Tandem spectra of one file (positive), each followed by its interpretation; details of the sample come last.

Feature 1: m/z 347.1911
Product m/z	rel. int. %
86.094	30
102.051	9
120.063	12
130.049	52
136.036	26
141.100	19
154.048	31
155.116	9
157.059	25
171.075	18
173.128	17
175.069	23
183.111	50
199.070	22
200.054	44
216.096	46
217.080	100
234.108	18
Ion C14H27N4O6+, likely [M+H]+ of C14H26N4O6; structure open. Likely class: Polypeptides. RT 0.5 min.
Ranked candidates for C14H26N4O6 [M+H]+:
Ile-Asn-Thr, CCC(C)C(N)C(=O)NC(CC(N)=O)C(=O)NC(C(=O)O)C(C)O: 0.10
Leu-Asn-Thr, CC(C)CC(N)C(=O)NC(CC(N)=O)C(=O)NC(C(=O)O)C(C)O: 0.08
something else: 0.82

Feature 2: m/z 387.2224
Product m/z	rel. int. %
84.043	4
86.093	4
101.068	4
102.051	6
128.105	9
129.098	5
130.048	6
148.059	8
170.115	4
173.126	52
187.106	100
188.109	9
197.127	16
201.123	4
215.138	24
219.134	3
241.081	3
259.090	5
Ion C17H31N4O6+, likely [M+H]+ of C17H30N4O6; structure open. Likely class: Polypeptides. RT 0.6 min.
Ranked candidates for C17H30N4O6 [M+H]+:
CCC(C)C(NC(=O)C(N)CO)C(=O)N1CCCC1C(=O)NC(C)C(=O)O (in silico): 0.08
CC(C)CC(NC(=O)C(N)CO)C(=O)N1CCCC1C(=O)NC(C)C(=O)O (in silico): 0.07
CC(NC(=O)C1CCCN1C(=O)C(NC(=O)C(N)C(C)O)C(C)C)C(=O)O (in silico): 0.03
something else: 0.82

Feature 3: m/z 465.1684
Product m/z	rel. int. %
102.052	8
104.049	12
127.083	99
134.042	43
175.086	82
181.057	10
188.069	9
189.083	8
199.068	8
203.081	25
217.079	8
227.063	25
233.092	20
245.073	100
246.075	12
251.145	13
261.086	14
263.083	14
Ion C17H29N4O9S+, likely [M+H]+ of C17H28N4O9S; structure open. Likely class: Polypeptides. RT 0.4 min.
Ranked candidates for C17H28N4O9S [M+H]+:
CSCCC(NC(=O)C(C)N)C(=O)NC(CCC(=O)O)C(=O)NC(CC(=O)O)C(=O)O (in silico): 0.22
something else: 0.78

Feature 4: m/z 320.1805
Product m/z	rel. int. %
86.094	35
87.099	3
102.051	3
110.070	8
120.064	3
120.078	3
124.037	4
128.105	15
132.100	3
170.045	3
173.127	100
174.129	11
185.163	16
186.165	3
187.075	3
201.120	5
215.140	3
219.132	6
Ion C13H26N3O6+, likely [M+H]+ of C13H25N3O6; structure open. RT 0.5 min.
Ranked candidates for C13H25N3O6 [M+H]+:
Ser-Leu-Thr, CC(C)CC(NC(=O)C(N)CO)C(=O)NC(C(=O)O)C(C)O: 0.06
Ser-Ile-Thr, CCC(C)C(NC(=O)C(N)CO)C(=O)NC(C(=O)O)C(C)O: 0.04
something else: 0.90

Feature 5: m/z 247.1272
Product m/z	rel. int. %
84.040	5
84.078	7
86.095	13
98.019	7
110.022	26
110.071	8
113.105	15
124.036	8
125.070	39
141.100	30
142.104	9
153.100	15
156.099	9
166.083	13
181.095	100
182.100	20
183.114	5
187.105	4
Peaks explained: 181.095 C9H13N2O2+, 125.070 C6H9N2O+. Composition C10H19N2O5+; not identified further. Likely class: Carboxylic acids and derivatives. Possibly formed in the source. RT 0.6 min.

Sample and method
Species: Staphylococcus aureus
Acquired on: impact
Time: 0.5 h
Strain: LAC
Medium: CA-MHB
Method: positive polarity, MS2
Dataset: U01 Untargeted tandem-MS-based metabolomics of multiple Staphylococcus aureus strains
